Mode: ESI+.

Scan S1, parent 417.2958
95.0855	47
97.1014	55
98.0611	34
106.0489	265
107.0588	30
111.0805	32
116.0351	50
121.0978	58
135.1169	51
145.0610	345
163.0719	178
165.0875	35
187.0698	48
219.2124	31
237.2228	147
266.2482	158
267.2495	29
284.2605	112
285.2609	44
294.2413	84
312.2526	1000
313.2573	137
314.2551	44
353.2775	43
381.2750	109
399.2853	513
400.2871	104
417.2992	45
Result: C21H41N2O6+; most likely C21H40N2O6 as [M+H]+. No structure assigned. Elutes at 6.5 min.
Structure candidates for C21H40N2O6 [M+H]+, most likely first: CCCCCCCCCCCCCC(O)CC(=O)NCC(=O)NC(CO)C(=O)O (in silico), p=0.20 | CC(C)CCCCCCCCCCC(O)CC(=O)NCC(=O)NC(CO)C(=O)O (in silico), p=0.04 | not listed, p=0.76

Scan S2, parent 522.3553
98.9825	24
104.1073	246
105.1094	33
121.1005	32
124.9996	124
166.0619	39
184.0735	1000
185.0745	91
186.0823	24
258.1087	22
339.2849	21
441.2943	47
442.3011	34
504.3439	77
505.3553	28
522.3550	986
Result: lysophosphatidylcholine; LPC 18:1; C26H52NO7P; [M+H]+. Elutes at 7.2 min.

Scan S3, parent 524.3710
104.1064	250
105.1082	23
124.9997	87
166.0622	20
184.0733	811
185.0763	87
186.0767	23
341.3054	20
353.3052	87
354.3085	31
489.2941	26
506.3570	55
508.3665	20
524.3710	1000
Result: [M+H]+ of LPC 18:0, C26H54NO7P (rule-based lipid annotation). Elutes at 8.0 min.

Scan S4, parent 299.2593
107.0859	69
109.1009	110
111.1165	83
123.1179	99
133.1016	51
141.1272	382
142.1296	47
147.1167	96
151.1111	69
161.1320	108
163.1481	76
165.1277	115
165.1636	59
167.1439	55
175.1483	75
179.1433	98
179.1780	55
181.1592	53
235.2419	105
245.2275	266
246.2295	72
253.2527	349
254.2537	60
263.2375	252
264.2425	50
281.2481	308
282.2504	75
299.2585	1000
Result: Ion formula C18H35O3+; adduct and structure open. Elutes at 8.4 min.

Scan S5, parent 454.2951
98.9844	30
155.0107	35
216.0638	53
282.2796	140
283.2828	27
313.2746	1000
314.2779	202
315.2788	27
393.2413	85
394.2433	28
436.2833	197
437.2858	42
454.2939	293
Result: [M+H]+ of LPE 16:0, C21H44NO7P (rule-based lipid annotation). Elutes at 6.8 min.

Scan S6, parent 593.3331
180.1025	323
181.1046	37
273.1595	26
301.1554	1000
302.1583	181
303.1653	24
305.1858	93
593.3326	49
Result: Ion formula C33H45N4O6+; adduct and structure open. Elutes at 7.5 min.

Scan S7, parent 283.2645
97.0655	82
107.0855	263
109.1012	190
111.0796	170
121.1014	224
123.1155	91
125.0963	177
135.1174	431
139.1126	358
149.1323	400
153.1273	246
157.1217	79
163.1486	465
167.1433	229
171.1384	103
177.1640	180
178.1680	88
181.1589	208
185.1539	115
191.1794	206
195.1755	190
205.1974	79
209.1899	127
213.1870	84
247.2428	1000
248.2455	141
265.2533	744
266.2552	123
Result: Ion formula C18H35O2+; adduct and structure open. Elutes at 8.1 min.

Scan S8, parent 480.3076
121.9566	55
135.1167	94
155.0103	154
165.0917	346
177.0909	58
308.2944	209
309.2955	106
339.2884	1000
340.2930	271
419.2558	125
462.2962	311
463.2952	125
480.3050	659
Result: [M+H]+ of LPE 18:1, C23H46NO7P (rule-based lipid annotation). Elutes at 7.1 min.

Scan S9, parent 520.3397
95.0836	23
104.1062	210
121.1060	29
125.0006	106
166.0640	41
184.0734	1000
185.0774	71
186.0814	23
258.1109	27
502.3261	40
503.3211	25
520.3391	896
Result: [M+H]+ of LPC 18:2, C26H50NO7P (rule-based lipid annotation). Elutes at 6.5 min.

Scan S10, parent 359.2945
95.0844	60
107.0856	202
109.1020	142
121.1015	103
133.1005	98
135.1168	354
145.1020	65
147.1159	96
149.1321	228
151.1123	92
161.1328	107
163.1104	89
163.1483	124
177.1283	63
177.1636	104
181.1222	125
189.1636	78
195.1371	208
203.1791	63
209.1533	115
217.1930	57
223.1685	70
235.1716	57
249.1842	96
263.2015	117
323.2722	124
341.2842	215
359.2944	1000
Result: Ion formula C24H39O2+; adduct and structure open. Elutes at 7.5 min.

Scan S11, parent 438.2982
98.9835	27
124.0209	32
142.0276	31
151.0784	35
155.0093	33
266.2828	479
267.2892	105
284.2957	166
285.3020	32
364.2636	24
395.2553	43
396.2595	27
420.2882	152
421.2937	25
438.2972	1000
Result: C21H44NO6P, [M+H]+: LPE O-16:1 or an isomer (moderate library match). Elutes at 7.1 min.

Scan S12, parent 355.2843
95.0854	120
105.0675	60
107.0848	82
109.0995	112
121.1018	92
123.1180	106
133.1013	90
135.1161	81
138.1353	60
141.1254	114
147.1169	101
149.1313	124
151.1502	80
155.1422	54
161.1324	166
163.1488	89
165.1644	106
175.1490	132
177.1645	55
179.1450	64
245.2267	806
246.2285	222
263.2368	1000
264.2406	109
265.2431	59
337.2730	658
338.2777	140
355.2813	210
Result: C21H39O4+; most likely C21H38O4 as [M+H]+. No structure assigned. Class: Fatty Acyls. Elutes at 8.6 min.

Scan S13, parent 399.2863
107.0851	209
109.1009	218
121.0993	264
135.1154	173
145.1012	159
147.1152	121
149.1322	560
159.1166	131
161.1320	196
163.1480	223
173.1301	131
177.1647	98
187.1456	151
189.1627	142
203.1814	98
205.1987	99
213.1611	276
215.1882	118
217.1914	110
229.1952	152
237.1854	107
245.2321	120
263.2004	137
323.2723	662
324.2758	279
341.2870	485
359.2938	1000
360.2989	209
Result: C24H40O3, [M+Na]+: Lithocholic acid or an isomer (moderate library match). CC(CCC(=O)O)C1CCC2C3CCC4CC(O)CCC4(C)C3CCC12C. Elutes at 7.5 min.

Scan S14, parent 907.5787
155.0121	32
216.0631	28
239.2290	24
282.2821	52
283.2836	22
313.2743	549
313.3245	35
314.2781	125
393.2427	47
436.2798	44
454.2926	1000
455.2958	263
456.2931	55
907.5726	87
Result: Ion formula C42H89N2O14P2+; adduct and structure open. Elutes at 6.8 min.

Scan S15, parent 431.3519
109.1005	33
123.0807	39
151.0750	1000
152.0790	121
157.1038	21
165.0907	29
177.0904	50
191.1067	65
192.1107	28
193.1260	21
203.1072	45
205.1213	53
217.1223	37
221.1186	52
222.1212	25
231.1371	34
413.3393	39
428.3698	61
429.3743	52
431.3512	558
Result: Ion formula C28H47O3+; adduct and structure open. Elutes at 8.6 min.

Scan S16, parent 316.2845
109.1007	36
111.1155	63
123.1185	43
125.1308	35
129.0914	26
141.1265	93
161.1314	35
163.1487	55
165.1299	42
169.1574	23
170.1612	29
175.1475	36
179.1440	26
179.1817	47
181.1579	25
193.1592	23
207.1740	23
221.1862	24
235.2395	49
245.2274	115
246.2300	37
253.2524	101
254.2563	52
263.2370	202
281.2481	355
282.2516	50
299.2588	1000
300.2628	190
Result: C18H38NO3+; most likely C18H34O3 as [M+NH4]+. No structure assigned. Elutes at 8.4 min.
Structure candidates for C18H34O3 [M+NH4]+, most likely first: 10-Oxooctadecanoic acid, CCCCCCCCC(=O)CCCCCCCCC(=O)O, p=0.28 | FA 18:1+1O, CCCCCCCCC1OC1CCCCCCCC(=O)O, p=0.05 | not listed, p=0.67

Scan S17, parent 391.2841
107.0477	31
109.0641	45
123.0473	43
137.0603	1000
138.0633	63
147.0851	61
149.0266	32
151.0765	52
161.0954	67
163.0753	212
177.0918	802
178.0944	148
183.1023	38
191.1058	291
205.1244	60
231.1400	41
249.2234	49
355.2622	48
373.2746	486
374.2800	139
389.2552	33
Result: Ion formula C24H39O4+; adduct and structure open. Elutes at 8.3 min.

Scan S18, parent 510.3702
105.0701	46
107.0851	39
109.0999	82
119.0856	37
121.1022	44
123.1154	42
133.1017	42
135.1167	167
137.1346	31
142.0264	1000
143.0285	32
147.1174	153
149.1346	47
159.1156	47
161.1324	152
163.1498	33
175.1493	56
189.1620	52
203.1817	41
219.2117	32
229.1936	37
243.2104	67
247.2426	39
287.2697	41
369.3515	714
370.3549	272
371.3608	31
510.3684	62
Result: [M+H]+ of C29H52NO4P; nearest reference CC(C)CCCC(C)C1CCC2C3CC=C4CC(OP(=O)(O)OCCN)CCC4(C)C3CCC12C, or a close isomer. Elutes at 8.8 min.

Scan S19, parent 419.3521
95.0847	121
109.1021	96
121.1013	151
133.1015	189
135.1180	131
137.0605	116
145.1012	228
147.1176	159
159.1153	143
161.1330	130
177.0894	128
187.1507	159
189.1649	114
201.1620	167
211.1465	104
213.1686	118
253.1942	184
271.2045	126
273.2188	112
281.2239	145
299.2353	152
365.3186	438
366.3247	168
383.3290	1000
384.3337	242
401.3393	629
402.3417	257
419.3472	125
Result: Ion formula C27H47O3+; adduct and structure open. Elutes at 7.5 min.

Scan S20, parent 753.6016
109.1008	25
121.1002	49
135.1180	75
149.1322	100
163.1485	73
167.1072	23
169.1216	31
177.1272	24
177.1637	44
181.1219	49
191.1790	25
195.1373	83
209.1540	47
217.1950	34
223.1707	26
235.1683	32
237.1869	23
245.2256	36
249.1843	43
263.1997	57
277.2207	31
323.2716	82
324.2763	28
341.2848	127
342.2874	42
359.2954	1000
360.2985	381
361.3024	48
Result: Ion formula C48H81O6+; adduct and structure open. Elutes at 7.7 min.

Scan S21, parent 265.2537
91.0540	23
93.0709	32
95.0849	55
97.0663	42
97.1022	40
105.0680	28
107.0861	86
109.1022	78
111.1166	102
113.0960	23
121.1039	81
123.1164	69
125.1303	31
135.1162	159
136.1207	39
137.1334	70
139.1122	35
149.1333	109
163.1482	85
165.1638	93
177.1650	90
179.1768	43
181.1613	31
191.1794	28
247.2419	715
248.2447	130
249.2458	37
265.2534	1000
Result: Ion formula C18H33O+; adduct and structure open. Elutes at 8.1 min.

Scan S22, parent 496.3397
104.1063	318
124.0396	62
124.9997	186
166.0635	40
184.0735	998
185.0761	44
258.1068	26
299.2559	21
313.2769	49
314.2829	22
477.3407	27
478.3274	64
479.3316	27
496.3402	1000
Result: LPC 16:0, C24H50NO7P, [M+H]+; lysophosphatidylcholine by its class-specific fragments. Elutes at 6.9 min.

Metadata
Organism or sample type: Homo sapiens
MS platform: maXis
Study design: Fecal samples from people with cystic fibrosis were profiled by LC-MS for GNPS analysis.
Material: feces
Clinical group: cystic fibrosis
Dataset: CF Fecal study
Accession: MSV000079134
